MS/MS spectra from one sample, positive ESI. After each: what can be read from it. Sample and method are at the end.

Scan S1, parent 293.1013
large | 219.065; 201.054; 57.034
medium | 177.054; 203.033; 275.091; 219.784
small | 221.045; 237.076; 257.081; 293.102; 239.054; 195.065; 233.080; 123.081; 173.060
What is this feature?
Ion C15H17O6+, likely [M+H]+ of C15H16O6; structure open. (p = 0.92). RT = 2.8 min

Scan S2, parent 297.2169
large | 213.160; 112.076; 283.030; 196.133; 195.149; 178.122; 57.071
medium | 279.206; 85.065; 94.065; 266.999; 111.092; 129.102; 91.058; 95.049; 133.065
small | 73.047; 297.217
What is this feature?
Main product ions: 213.160 C11H21N2O2+, 196.133 C11H18NO2+, 195.149 C11H19N2O+, 112.076 C6H10NO+. The ion is C16H29N2O3+. (p = 0.99). RT = 2.6 min

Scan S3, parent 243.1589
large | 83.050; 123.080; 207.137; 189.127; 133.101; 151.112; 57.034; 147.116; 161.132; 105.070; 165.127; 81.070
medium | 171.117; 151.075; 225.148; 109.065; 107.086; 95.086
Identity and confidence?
Assigned ions: 207.137 C13H19O2+, 189.127 C13H17O+, 151.112 C10H15O+, 133.101 C10H13+, 123.080 C8H11O+, 83.050 C5H7O+. Level 3: related to the [M+H]+ ion of 2-[(2R,5S)-5-[(2S)-2-hydroxybutyl]oxolan-2-yl]propanoic acid, CCC(O)CC1CCC(C(C)C(=O)O)O1, with +C2H2 (+26.0157 Da). (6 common, 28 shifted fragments) Ion C13H23O4+, neutral C13H22O4. The formula is firmer than the structure. RT = 2.7 min

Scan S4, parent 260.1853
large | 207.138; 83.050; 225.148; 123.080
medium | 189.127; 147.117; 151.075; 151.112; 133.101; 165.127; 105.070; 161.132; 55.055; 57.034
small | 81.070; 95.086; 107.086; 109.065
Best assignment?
The ion is C13H26NO4+. (p = 1.00). RT = 2.7 min

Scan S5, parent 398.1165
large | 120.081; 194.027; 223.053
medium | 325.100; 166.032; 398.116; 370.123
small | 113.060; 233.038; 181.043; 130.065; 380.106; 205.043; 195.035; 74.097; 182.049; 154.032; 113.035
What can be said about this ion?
Main product ions: 194.027 C9H8NO2S+, 120.081 C8H10N+. Ion C20H20N3O4S+, likely [M+H]+ of C20H19N3O4S; structure open. (p = 0.71). RT = 2.6 min

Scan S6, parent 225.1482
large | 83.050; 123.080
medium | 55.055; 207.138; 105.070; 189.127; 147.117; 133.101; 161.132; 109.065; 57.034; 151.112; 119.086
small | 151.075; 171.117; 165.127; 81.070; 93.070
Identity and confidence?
The ion is C13H21O3+. (p = 1.00) May be an in-source fragment of S3. RT = 2.7 min

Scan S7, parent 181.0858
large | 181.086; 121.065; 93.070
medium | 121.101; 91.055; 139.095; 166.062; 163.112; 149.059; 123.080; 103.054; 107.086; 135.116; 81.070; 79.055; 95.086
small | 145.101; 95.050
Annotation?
The ion is C10H13O3+. (p = 1.00). RT = 2.5 min

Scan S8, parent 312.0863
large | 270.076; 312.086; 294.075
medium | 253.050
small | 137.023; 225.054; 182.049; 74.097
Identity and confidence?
Ion C17H14NO5+, likely [M+H]+ of C17H13NO5; structure open. (p = 0.75). RT = 2.8 min

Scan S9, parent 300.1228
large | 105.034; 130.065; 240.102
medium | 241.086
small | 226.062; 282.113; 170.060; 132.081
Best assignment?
Fragments: 240.102 C15H14NO2+, 130.065 C9H8N+, 105.034 C7H5O+. Ion C17H18NO4+, likely [M+H]+ of C17H17NO4; structure open. (p = 0.85). RT = 2.8 min

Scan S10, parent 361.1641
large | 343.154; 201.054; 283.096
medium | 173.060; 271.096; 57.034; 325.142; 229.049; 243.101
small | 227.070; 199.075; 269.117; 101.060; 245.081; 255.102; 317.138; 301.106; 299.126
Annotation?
Ion C20H25O6+, likely [M+H]+ of C20H24O6; structure open. (p = 0.93). RT = 2.8 min

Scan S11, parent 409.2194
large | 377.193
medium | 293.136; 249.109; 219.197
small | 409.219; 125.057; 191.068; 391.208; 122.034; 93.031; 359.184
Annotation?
Fragments: 377.193 C19H30NaO6+, 293.136 C14H22NaO5+. Ion C20H34NaO7+, likely [M+Na]+ of C20H34O7; structure open. (p = 0.94). RT = 2.6 min

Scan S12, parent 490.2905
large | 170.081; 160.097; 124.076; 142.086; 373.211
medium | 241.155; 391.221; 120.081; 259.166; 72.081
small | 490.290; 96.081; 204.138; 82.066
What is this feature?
Ion C26H40N3O6+, likely [M+H]+ of C26H39N3O6; structure open. Likely class: Peptidomimetics. (p = 0.99). RT = 2.8 min.
Ranked candidates for C26H39N3O6 [M+H]+: CC(C)CC(=O)NC(Cc1ccccc1)C(=O)OC(CC(=O)O)C1CCCN1C(=O)C(N)C(C)C, p=31%; CCC(C)C(=O)NC(Cc1ccccc1)C(=O)OC(CC(=O)O)C1CCCN1C(=O)C(N)C(C)C (in silico), p=9%; none of these, p=60%

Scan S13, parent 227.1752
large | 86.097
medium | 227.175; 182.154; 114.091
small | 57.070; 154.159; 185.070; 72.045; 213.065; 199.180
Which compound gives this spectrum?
The ion is C12H23N2O2+. Likely class: Carboxylic acids and derivatives. (p = 1.00). RT = 2.5 min

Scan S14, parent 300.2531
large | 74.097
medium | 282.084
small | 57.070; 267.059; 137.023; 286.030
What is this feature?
The ion is C17H34NO3+. (p = 0.94). RT = 2.5 min

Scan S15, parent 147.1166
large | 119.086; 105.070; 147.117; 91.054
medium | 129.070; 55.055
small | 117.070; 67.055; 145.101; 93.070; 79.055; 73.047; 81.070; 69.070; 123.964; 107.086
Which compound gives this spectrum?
The ion is C11H15+. (p = 1.00). RT = 2.8 min

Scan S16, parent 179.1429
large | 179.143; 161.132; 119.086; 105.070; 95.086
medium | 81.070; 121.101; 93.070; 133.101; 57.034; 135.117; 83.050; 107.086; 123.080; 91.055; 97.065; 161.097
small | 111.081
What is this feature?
Peaks explained: 161.132 C12H17+, 119.086 C9H11+. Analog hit: 12-Hydroxy lauric acid | O=C(O)CCCCCCCCCCCO | [M+H-2H2O]+ | delta -2.0157 | -H2. (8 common, 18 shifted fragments) Ion formula C12H19O+. Treat the relationship as a lead only. RT = 2.7 min

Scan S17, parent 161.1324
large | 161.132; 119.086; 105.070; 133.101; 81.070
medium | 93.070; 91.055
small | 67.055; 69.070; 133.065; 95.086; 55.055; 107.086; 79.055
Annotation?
Fragments: 133.101 C10H13+, 119.086 C9H11+, 105.070 C8H9+, 93.070 C7H9+, 91.055 C7H7+, 81.070 C6H9+. The ion is C12H17+. (p = 0.99). RT = 2.6 min

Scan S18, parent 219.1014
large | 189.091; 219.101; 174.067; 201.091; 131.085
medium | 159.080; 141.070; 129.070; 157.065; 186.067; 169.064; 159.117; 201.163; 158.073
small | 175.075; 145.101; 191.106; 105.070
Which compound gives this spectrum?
The ion is C13H15O3+. (p = 1.00). RT = 2.8 min

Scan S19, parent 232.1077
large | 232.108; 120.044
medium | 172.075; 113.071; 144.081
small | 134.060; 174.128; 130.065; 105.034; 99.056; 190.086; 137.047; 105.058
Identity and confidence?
The ion is C12H14N3O2+. (p = 0.98). RT = 2.8 min

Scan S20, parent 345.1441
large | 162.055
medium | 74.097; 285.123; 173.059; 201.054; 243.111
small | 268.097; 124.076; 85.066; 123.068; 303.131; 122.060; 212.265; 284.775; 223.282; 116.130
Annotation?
Peaks explained: 285.123 C16H17N2O3+, 162.055 C9H8NO2+, 74.097 C4H12N+. Tentative composition C18H21N2O5+. (p = 0.55). RT = 2.7 min

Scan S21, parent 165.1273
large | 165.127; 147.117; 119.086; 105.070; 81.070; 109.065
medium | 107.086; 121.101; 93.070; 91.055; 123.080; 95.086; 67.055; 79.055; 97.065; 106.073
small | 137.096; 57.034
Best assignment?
Fragment formulas: 147.117 C11H15+, 119.086 C9H11+, 105.070 C8H9+, 81.070 C6H9+. The ion is C11H17O+. Likely class: Organooxygen compounds. (p = 1.00). RT = 2.7 min

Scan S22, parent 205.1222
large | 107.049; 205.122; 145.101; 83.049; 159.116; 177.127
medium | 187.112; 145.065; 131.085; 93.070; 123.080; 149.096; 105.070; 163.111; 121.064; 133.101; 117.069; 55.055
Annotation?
Fragments: 145.101 C11H13+, 107.049 C7H7O+, 83.049 C5H7O+. The ion is C13H17O2+. (p = 0.99). RT = 2.6 min

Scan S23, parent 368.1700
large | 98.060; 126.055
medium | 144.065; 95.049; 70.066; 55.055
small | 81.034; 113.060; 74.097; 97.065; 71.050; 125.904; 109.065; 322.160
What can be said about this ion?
Fragments: 144.065 C6H10NO3+, 126.055 C6H8NO2+, 98.060 C5H8NO+, 95.049 C6H7O+, 70.066 C4H8N+, 55.055 C4H7+. The ion is C18H26NO7+. (p = 0.99). RT = 2.5 min

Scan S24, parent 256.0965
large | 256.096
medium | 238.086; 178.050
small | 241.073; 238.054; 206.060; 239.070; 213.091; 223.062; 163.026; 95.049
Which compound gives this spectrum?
Fragments: 239.070 C15H11O3+, 238.086 C15H12NO2+, 206.060 C14H8NO+, 178.050 C9H8NO3+. Ion C15H14NO3+, likely [M+H]+ of C15H13NO3; structure open. (p = 0.88). RT = 2.8 min

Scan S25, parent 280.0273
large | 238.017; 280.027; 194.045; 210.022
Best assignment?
Level 4: C12H9NO5S | [M+H]+. RT = 2.5 min

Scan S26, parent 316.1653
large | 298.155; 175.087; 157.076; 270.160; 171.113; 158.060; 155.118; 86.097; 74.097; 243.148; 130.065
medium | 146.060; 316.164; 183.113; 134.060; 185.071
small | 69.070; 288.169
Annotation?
[M+H]+ of C17H21N3O3; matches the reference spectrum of CC(C)CC1NC(=O)C2CC3(O)c4ccccc4NC3N2C1=O. A positional isomer or stereoisomer could give the same spectrum. Class: Organoheterocyclic compounds / Indoles and derivatives. RT = 2.7 min

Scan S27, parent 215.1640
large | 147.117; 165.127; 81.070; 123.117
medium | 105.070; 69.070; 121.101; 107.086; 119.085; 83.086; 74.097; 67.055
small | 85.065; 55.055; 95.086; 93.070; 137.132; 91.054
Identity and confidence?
Peaks explained: 165.127 C11H17O+, 147.117 C11H15+. Ion C12H23O3+, likely [M+H]+ of C12H22O3; structure open. (p = 0.96). RT = 2.6 min

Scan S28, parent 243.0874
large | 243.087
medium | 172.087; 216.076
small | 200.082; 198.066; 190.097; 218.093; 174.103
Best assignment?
Putatively lumichrome (C12H10N4O2, [M+H]+): c12nc3cc(C)c(C)cc3nc1c(=O)[nH]c(=O)[nH]2. Compound class: Organoheterocyclic compounds > Pteridines and derivatives. RT = 2.5 min

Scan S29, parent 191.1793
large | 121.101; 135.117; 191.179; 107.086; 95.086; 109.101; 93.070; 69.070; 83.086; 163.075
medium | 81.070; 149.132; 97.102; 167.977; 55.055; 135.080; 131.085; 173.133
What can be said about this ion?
The ion is C14H23+. (p = 1.00). RT = 2.6 min

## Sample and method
Organism: Streptomyces sp.
MS platform: Q Exactive HF
Dataset: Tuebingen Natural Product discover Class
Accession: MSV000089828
